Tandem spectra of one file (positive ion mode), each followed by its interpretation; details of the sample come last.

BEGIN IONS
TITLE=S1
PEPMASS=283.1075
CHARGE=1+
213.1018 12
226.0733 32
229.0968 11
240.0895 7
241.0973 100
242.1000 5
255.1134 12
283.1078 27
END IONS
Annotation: Ion formula probably C16H15N2O3+. This ion alone may not settle the call. Eluted at 3.6 min.
Annotated peaks: 283.1078 precursor | 255.1134 C15H15N2O2+ | 241.0973 C14H13N2O2+ | 229.0968 C13H13N2O2+ | 226.0733 C13H10N2O2+• | 213.1018 C13H13N2O+

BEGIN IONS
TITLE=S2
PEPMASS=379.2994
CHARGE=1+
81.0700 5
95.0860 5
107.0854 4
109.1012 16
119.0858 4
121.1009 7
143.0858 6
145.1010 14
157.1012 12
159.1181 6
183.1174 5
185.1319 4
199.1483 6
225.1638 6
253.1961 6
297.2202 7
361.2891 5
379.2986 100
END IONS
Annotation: The ion is C27H39O+. Likely class: Steroids and steroid derivatives. Eluted at 4.0 min.
Annotated peaks: 379.2986 precursor | 361.2891 C27H37+ | 297.2202 C21H29O+ | 253.1961 C19H25+ | 225.1638 C17H21+ | 199.1483 C15H19+ | 185.1319 C14H17+ | 183.1174 C14H15+ | 157.1012 C12H13+ | 145.1010 C11H13+ | 143.0858 C11H11+ | 121.1009 C9H13+ | 119.0858 C9H11+ | 109.1012 C8H13+ | 107.0854 C8H11+ | 95.0860 C7H11+ | 81.0700 C6H9+

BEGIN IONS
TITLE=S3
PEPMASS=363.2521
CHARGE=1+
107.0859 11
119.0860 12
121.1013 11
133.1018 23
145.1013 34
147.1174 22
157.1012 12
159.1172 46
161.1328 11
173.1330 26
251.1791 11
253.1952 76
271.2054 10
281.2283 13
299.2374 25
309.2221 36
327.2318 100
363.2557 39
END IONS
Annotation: Ion C22H35O4+, likely [M+H]+ of C22H34O4; structure open. Likely class: Steroids and steroid derivatives. Eluted at 4.1 min.
Chance of each structure: Dinorhyocholic acid, CC(C(=O)O)C1CCC2C3C(O)C(O)C4CC(O)CCC4(C)C3CCC12C as [M+H-H2O]+, p=0.12 | CC1C(=O)OC2CC3C4CCC5CC(O)C(O)CC5(C)C4CCC3(C)C21 as [M+H]+, p=0.09 | CC(C(=O)O)C1CCC2C3CCC4CC(O)CCC4(C)C3C(=O)CC12C as [M+H]+, p=0.08 | Dinoravicholic acid, CC(C(=O)O)C1C(O)CC2C3C(O)CC4CC(O)CCC4(C)C3CCC21C as [M+H-H2O]+, p=0.07 | none of these, p=0.64
Annotated peaks: 363.2557 precursor | 327.2318 C22H31O2+ | 309.2221 C22H29O+ | 299.2374 C21H31O+ | 271.2054 C19H27O+ | 253.1952 C19H25+ | 251.1791 C19H23+ | 173.1330 C13H17+ | 161.1328 C12H17+ | 159.1172 C12H15+ | 157.1012 C12H13+ | 147.1174 C11H15+ | 145.1013 C11H13+ | 133.1018 C10H13+ | 121.1013 C9H13+ | 119.0860 C9H11+ | 107.0859 C8H11+

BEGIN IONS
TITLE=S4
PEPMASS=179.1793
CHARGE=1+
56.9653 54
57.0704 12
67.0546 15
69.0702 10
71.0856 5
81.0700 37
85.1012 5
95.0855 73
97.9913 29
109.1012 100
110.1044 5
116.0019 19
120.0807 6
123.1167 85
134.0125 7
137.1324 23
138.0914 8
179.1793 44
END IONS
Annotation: The ion is C13H23+. Eluted at 4.1 min.
Annotated peaks: 179.1793 precursor | 137.1324 C10H17+ | 123.1167 C9H15+ | 109.1012 C8H13+ | 95.0855 C7H11+ | 85.1012 C6H13+ | 81.0700 C6H9+ | 71.0856 C5H11+ | 69.0702 C5H9+ | 67.0546 C5H7+ | 57.0704 C4H9+

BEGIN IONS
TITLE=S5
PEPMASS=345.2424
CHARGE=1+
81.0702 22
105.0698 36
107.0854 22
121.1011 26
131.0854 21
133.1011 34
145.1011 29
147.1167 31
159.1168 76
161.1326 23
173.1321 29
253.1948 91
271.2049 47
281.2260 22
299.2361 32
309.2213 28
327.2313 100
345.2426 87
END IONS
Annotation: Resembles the [M+H]+ spectrum of pregnenolone (CC(=O)C1CCC2C3CC=C4CC(O)CCC4(C)C3CCC12C, m/z 317.2475); the precursor differs by +CO. Likely C22H32O3, observed as [M+H]+. Treat the relationship as a lead only. Eluted at 4.2 min.
Annotated peaks: 345.2426 precursor | 327.2313 C22H31O2+ | 309.2213 C22H29O+ | 299.2361 C21H31O+ | 281.2260 C21H29+ | 173.1321 C13H17+ | 161.1326 C12H17+ | 159.1168 C12H15+ | 147.1167 C11H15+ | 145.1011 C11H13+ | 133.1011 C10H13+ | 131.0854 C10H11+ | 121.1011 C9H13+ | 107.0854 C8H11+ | 105.0698 C8H9+ | 81.0702 C6H9+

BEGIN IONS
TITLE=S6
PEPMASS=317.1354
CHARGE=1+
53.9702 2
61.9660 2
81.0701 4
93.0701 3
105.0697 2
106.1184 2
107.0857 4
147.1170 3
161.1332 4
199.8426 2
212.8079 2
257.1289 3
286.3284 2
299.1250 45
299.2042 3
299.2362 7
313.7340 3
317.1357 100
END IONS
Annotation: The ion is C16H22NaO5+. Eluted at 4.2 min.
Annotated peaks: 317.1357 precursor | 299.1250 C16H20NaO4+ | 161.1332 C12H17+ | 147.1170 C11H15+ | 107.0857 C8H11+ | 105.0697 C8H9+ | 93.0701 C7H9+ | 81.0701 C6H9+

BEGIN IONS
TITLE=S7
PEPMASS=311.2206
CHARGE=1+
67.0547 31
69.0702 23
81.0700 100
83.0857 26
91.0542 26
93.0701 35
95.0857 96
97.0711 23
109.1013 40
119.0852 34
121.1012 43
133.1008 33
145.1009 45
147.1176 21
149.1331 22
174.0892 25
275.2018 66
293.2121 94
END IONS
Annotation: The ion is C18H31O4+. Eluted at 4.3 min.
Annotated peaks: 293.2121 C18H29O3+ | 149.1331 C11H17+ | 147.1176 C11H15+ | 145.1009 C11H13+ | 133.1008 C10H13+ | 121.1012 C9H13+ | 119.0852 C9H11+ | 109.1013 C8H13+ | 95.0857 C7H11+ | 93.0701 C7H9+ | 91.0542 C7H7+ | 83.0857 C6H11+ | 81.0700 C6H9+ | 69.0702 C5H9+ | 67.0547 C5H7+

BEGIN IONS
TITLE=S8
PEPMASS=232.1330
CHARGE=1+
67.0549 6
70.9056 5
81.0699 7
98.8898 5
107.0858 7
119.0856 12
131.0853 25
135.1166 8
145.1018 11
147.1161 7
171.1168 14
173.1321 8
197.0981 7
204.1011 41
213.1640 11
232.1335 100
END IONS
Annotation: The ion is C14H18NO2+. Eluted at 4.5 min.
Annotated peaks: 232.1335 precursor | 204.1011 C12H14NO2+ | 173.1321 C13H17+ | 171.1168 C13H15+ | 147.1161 C11H15+ | 145.1018 C11H13+ | 135.1166 C10H15+ | 131.0853 C10H11+ | 119.0856 C9H11+ | 107.0858 C8H11+ | 81.0699 C6H9+ | 67.0549 C5H7+

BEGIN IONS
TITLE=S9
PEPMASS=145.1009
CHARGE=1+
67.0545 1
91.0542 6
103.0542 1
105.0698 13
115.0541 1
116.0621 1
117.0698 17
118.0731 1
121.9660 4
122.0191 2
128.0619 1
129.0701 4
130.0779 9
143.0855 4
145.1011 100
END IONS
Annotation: The ion is C11H13+. Eluted at 4.5 min.
Annotated peaks: 145.1011 precursor | 130.0779 C10H10+• | 129.0701 C10H9+ | 117.0698 C9H9+ | 115.0541 C9H7+ | 105.0698 C8H9+ | 103.0542 C8H7+ | 91.0542 C7H7+ | 67.0545 C5H7+

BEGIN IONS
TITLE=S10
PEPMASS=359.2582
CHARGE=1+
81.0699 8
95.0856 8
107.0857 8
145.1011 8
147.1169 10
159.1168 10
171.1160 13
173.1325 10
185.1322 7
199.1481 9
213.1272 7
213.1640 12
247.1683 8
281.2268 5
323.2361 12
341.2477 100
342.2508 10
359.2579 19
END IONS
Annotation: The ion is C23H35O3+. Eluted at 4.6 min.
Annotated peaks: 359.2579 precursor | 341.2477 C23H33O2+ | 323.2361 C23H31O+ | 281.2268 C21H29+ | 247.1683 C16H23O2+ | 213.1640 C16H21+ | 213.1272 C15H17O+ | 199.1481 C15H19+ | 185.1322 C14H17+ | 173.1325 C13H17+ | 171.1160 C13H15+ | 159.1168 C12H15+ | 147.1169 C11H15+ | 145.1011 C11H13+ | 107.0857 C8H11+ | 95.0856 C7H11+ | 81.0699 C6H9+

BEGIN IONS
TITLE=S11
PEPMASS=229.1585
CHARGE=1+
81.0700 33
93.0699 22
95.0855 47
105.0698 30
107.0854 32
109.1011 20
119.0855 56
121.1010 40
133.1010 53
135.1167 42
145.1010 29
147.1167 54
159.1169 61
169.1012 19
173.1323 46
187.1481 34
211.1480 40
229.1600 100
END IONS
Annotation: The ion is C16H21O+. Eluted at 5.1 min.
Annotated peaks: 229.1600 precursor | 211.1480 C16H19+ | 187.1481 C14H19+ | 173.1323 C13H17+ | 169.1012 C13H13+ | 159.1169 C12H15+ | 147.1167 C11H15+ | 145.1010 C11H13+ | 135.1167 C10H15+ | 133.1010 C10H13+ | 121.1010 C9H13+ | 119.0855 C9H11+ | 109.1011 C8H13+ | 107.0854 C8H11+ | 105.0698 C8H9+ | 95.0855 C7H11+ | 93.0699 C7H9+ | 81.0700 C6H9+

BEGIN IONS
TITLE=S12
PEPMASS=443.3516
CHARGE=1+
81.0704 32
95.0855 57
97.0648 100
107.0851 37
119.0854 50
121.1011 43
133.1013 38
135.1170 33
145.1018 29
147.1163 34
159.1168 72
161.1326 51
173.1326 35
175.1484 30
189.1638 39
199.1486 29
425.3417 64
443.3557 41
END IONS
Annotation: Ion C29H47O3+, likely [M+H]+ of C29H46O3; structure open. Eluted at 6.4 min.
Annotated peaks: 443.3557 precursor | 425.3417 C29H45O2+ | 199.1486 C15H19+ | 189.1638 C14H21+ | 175.1484 C13H19+ | 173.1326 C13H17+ | 161.1326 C12H17+ | 159.1168 C12H15+ | 147.1163 C11H15+ | 145.1018 C11H13+ | 135.1170 C10H15+ | 133.1013 C10H13+ | 121.1011 C9H13+ | 119.0854 C9H11+ | 107.0851 C8H11+ | 97.0648 C6H9O+ | 95.0855 C7H11+ | 81.0704 C6H9+

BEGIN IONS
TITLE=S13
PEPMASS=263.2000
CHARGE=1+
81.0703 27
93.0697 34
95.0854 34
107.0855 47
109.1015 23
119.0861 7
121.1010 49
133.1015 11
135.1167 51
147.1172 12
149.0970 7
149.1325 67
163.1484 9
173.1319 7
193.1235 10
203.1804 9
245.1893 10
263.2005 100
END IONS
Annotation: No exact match. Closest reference: FA 18:3;O ([M+H-H2O]+ 277.2162), shifted by -14.0157 (-CH2). That gives C17H27O2+. The link is tentative. Eluted at 6.7 min.
Annotated peaks: 263.2005 precursor | 245.1893 C17H25O+ | 173.1319 C13H17+ | 163.1484 C12H19+ | 149.1325 C11H17+ | 147.1172 C11H15+ | 135.1167 C10H15+ | 133.1015 C10H13+ | 121.1010 C9H13+ | 119.0861 C9H11+ | 109.1015 C8H13+ | 107.0855 C8H11+ | 95.0854 C7H11+ | 93.0697 C7H9+ | 81.0703 C6H9+

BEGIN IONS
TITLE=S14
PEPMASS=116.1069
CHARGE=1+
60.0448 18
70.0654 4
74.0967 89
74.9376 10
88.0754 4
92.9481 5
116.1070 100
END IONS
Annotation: The ion is C6H14NO+. Eluted at 9.5 min.
Annotated peaks: 116.1070 precursor | 88.0754 C4H10NO+ | 74.0967 C4H12N+ | 70.0654 C4H8N+ | 60.0448 C2H6NO+

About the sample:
Sample origin: Rattus
Acquired on: Q Exactive
Preparation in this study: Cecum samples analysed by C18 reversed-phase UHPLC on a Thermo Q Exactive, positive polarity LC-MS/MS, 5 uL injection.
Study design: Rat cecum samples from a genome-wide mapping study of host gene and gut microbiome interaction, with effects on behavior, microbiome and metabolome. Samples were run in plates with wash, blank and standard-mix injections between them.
Material: cecum
Method: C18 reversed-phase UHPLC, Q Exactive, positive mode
Study: SEED - Rat Cecum
Keywords: SEED, CMI, rat, cecum
